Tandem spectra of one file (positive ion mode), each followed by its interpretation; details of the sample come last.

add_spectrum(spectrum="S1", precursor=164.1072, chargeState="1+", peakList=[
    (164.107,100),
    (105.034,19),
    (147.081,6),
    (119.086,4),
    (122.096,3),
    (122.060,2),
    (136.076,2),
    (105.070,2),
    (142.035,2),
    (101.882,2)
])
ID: Peaks explained: 147.081 C10H11O+, 136.076 C8H10NO+, 122.096 C8H12N+, 122.060 C7H8NO+, 119.086 C9H11+, 105.034 C7H5O+. C10H14NO+; most likely C10H13NO as [M+H]+. No structure assigned. Estimated probability 0.84. It comes off at 3.2 min.

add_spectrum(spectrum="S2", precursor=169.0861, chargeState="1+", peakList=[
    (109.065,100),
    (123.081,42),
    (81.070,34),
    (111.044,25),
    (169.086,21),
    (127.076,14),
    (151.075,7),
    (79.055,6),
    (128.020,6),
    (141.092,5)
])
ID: Fragments: 123.081 C8H11O+, 109.065 C7H9O+, 81.070 C6H9+. The ion is C9H13O3+. Estimated probability 1.00. It comes off at 3.2 min.

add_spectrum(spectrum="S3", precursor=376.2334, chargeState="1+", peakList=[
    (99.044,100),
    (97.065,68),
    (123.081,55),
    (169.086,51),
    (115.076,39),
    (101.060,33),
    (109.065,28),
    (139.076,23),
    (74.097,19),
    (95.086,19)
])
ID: Peaks explained: 123.081 C8H11O+, 99.044 C5H7O2+, 97.065 C6H9O+. C18H34NO7+; most likely C18H30O7 as [M+NH4]+. No structure assigned. Estimated probability 0.94. It comes off at 3.3 min.

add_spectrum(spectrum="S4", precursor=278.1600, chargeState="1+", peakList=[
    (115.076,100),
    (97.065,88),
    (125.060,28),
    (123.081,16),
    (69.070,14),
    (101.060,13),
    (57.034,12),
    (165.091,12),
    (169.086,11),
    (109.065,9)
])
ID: Peaks explained: 125.060 C7H9O2+, 115.076 C6H11O2+, 97.065 C6H9O+. C12H24NO6+; most likely C12H20O6 as [M+NH4]+. No structure assigned. Estimated probability 0.90. It comes off at 3.1 min.

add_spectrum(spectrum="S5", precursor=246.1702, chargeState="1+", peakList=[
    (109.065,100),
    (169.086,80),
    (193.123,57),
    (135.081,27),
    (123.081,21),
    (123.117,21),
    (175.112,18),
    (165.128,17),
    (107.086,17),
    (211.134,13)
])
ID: Assigned ions: 193.123 C12H17O2+, 169.086 C9H13O3+, 135.081 C9H11O+, 109.065 C7H9O+. The ion is C12H24NO4+. Estimated probability 1.00. It comes off at 3.0 min.

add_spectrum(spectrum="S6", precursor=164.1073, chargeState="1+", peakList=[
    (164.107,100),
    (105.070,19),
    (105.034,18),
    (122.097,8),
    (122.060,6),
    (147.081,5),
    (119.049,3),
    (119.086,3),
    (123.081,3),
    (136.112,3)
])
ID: The ion is C10H14NO+. Estimated probability 1.00. It comes off at 3.2 min.

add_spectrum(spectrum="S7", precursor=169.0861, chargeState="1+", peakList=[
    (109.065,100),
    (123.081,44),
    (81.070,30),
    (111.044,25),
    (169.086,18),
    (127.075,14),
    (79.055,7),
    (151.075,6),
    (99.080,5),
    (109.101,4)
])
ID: The ion is C9H13O3+. Estimated probability 1.00. It comes off at 3.1 min.

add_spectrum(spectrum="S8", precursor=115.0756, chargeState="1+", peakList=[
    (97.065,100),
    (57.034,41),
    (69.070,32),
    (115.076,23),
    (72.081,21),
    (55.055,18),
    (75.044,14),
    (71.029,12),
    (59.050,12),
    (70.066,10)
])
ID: Peaks explained: 97.065 C6H9O+, 69.070 C5H9+, 57.034 C3H5O+. The ion is best explained as C6H11O2+. May be an in-source fragment of S4. It comes off at 3.1 min.

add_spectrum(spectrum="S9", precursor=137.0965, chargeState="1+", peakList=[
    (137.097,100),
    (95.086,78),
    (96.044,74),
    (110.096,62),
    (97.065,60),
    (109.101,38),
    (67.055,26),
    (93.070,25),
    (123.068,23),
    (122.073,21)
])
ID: Assigned ions: 109.101 C8H13+, 97.065 C6H9O+, 95.086 C7H11+. The ion is C9H13O+. Estimated probability 0.94. It comes off at 3.1 min.

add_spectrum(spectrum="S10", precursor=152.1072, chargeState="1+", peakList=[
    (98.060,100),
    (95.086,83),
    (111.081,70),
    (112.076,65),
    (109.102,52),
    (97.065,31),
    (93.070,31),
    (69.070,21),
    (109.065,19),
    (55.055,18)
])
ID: Main product ions: 98.060 C5H8NO+, 95.086 C7H11+. The ion is C9H14NO+. Estimated probability 0.97. It comes off at 3.1 min.

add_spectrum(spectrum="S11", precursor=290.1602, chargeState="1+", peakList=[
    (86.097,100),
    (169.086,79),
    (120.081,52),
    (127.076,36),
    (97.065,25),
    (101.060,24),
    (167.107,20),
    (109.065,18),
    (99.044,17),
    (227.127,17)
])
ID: Peaks explained: 169.086 C9H13O3+, 127.076 C7H11O2+, 101.060 C5H9O2+, 97.065 C6H9O+. The ion is C13H24NO6+. Estimated probability 0.98. It comes off at 3.0 min.

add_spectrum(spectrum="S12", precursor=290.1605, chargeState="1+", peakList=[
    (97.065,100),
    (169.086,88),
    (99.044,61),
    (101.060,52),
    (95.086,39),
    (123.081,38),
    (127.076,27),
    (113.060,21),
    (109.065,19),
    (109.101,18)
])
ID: Assigned ions: 169.086 C9H13O3+, 101.060 C5H9O2+, 99.044 C5H7O2+, 97.065 C6H9O+. C13H24NO6+; most likely C13H20O6 as [M+NH4]+. No structure assigned. Estimated probability 0.90. It comes off at 3.2 min.

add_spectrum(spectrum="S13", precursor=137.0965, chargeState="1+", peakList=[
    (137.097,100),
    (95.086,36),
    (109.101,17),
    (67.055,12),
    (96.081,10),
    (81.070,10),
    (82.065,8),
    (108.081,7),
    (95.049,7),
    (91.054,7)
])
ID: Peaks explained: 109.101 C8H13+, 95.086 C7H11+, 67.055 C5H7+. The ion is C9H13O+. Estimated probability 1.00. It comes off at 3.2 min.
Possible structures for C9H12O [M+H]+ (probability): 4-Ethyl-2-methylphenol, CCc1ccc(O)c(C)c1 5%; 2-Ethyl-6-methylphenol, CCc1cccc(C)c1O 4%; Cc1ccc(C(C)O)cc1 4%; 2-Ethyl-4-methylphenol, CCc1cc(C)ccc1O 3%; not listed 84%

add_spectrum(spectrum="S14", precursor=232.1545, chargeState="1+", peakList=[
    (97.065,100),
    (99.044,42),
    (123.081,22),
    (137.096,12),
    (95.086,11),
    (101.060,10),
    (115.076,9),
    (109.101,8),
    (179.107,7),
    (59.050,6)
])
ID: Main product ions: 123.081 C8H11O+, 99.044 C5H7O2+, 97.065 C6H9O+. The ion is C11H22NO4+. Estimated probability 1.00. It comes off at 3.2 min.

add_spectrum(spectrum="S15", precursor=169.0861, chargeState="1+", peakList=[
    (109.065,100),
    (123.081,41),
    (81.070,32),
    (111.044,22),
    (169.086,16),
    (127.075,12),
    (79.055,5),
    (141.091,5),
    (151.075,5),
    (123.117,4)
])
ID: Fragment formulas: 123.081 C8H11O+, 109.065 C7H9O+. The ion is C9H13O3+. Estimated probability 1.00. It comes off at 3.3 min.

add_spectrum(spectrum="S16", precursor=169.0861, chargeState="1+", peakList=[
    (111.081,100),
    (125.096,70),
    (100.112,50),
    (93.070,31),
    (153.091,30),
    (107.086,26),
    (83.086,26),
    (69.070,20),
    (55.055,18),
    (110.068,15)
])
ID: Fragments: 125.096 C8H13O+, 111.081 C7H11O+, 107.086 C8H11+, 93.070 C7H9+. The ion is C9H13O3+. Estimated probability 1.00. It comes off at 3.0 min.

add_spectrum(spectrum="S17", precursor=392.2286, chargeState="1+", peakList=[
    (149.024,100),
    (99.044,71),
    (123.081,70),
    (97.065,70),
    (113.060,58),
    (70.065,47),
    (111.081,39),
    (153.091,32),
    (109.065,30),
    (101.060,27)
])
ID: Fragment formulas: 149.024 C8H5O3+, 99.044 C5H7O2+. The ion is C18H34NO8+. Estimated probability 0.99. It comes off at 3.1 min.

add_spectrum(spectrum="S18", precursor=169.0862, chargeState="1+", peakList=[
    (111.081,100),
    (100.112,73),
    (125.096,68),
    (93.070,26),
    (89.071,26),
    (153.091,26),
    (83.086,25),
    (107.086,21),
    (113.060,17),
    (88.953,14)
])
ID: Peaks explained: 125.096 C8H13O+, 111.081 C7H11O+, 93.070 C7H9+, 83.086 C6H11+. The ion is C9H13O3+. Estimated probability 1.00. It comes off at 3.1 min.

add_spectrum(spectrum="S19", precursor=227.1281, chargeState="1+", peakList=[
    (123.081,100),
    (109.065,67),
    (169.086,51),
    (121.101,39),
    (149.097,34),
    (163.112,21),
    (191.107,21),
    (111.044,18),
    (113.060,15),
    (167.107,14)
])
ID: Main product ions: 169.086 C9H13O3+, 163.112 C11H15O+, 149.097 C10H13O+, 123.081 C8H11O+, 121.101 C9H13+, 109.065 C7H9O+. The ion is C12H19O4+. Estimated probability 1.00. It comes off at 3.3 min.

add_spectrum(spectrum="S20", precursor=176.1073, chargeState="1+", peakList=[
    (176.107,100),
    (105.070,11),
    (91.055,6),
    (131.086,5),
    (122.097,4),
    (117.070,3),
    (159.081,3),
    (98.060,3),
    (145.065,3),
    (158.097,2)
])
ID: Peaks explained: 159.081 C11H11O+, 131.086 C10H11+, 122.097 C8H12N+, 117.070 C9H9+, 105.070 C8H9+, 91.055 C7H7+. The ion is C11H14NO+. Estimated probability 1.00. It comes off at 3.3 min.

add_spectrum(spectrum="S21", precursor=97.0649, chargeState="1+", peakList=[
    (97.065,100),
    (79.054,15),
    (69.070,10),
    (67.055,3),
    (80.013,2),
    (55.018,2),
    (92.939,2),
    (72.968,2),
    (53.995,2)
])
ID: The ion is C6H9O+. Estimated probability 1.00. It comes off at 3.2 min.

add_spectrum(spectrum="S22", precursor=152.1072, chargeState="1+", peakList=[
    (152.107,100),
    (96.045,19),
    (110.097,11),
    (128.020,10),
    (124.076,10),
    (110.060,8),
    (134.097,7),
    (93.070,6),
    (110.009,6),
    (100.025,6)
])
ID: Main product ions: 134.097 C9H12N+, 124.076 C7H10NO+, 110.097 C7H12N+, 110.060 C6H8NO+, 96.045 C5H6NO+, 93.070 C7H9+. The ion is C9H14NO+. Estimated probability 0.99. It comes off at 3.2 min.

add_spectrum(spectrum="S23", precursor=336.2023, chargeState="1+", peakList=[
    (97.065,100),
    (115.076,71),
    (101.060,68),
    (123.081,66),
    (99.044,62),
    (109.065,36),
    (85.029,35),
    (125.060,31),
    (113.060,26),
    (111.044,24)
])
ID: Fragment formulas: 123.081 C8H11O+, 115.076 C6H11O2+, 109.065 C7H9O+, 101.060 C5H9O2+, 99.044 C5H7O2+, 97.065 C6H9O+. The ion is C15H30NO7+. Estimated probability 0.98. It comes off at 3.2 min.

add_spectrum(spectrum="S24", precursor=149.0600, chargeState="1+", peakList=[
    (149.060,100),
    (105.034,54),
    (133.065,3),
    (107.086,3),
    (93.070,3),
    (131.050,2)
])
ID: Assigned ions: 131.050 C9H7O+, 105.034 C7H5O+, 93.070 C7H9+. The ion is C9H9O2+. Estimated probability 1.00. It comes off at 3.1 min.

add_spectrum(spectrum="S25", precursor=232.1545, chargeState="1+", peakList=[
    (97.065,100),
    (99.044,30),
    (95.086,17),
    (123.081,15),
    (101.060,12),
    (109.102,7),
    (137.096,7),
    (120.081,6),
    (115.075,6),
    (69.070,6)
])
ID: Fragment formulas: 123.081 C8H11O+, 99.044 C5H7O2+, 97.065 C6H9O+, 95.086 C7H11+. C11H22NO4+; most likely C11H18O4 as [M+NH4]+. No structure assigned. Estimated probability 0.95. It comes off at 3.3 min.

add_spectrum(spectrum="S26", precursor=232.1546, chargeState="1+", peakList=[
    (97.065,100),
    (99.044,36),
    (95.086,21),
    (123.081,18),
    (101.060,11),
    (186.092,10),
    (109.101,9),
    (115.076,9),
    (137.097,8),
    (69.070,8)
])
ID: Fragment formulas: 99.044 C5H7O2+, 97.065 C6H9O+. The ion is C11H22NO4+. Estimated probability 1.00. It comes off at 3.1 min.

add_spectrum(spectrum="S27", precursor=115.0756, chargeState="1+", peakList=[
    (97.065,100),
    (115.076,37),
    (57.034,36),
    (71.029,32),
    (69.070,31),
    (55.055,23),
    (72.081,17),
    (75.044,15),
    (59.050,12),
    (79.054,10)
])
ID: Main product ions: 97.065 C6H9O+, 69.070 C5H9+, 57.034 C3H5O+, 55.055 C4H7+. C6H11O2+; most likely C6H10O2 as [M+H]+. No structure assigned. Estimated probability 0.96. It comes off at 3.0 min.
Possible structures for C6H10O2 [M+H]+ (probability): Hexane-2,5-dione, CC(=O)CCC(C)=O 9%; 4-hydroxyhex-4-en-2-one, CC=C(O)CC(C)=O 8%; 1-prop-1-en-2-yloxypropan-2-one, C=C(C)OCC(C)=O 4%; not listed 79%

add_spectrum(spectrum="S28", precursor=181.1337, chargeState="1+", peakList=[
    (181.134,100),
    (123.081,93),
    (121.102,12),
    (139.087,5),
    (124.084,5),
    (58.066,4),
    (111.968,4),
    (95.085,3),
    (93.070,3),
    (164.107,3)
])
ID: Peaks explained: 139.087 C7H11N2O+, 123.081 C8H11O+, 121.102 C9H13+, 58.066 C3H8N+. The ion is C10H17N2O+. Estimated probability 1.00. It comes off at 3.2 min.

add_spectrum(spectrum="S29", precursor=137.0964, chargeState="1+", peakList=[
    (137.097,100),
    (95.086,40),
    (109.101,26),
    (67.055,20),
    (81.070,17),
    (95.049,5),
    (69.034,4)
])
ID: Main product ions: 109.101 C8H13+, 95.086 C7H11+. The ion is C9H13O+. Estimated probability 1.00. It comes off at 3.3 min.

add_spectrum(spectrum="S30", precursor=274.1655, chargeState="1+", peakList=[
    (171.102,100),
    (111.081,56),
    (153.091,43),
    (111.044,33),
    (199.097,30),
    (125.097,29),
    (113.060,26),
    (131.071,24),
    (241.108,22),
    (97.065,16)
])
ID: Fragments: 171.102 C9H15O3+, 153.091 C9H13O2+, 111.081 C7H11O+. C13H24NO5+; most likely C13H20O5 as [M+NH4]+. No structure assigned. Estimated probability 0.96. It comes off at 3.0 min.

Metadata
Sample origin: Homo sapiens
Acquired on: Q Exactive
Sample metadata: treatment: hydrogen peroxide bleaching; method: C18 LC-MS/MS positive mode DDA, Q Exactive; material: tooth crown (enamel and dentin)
Data set: phase 3 300 human teeth samples
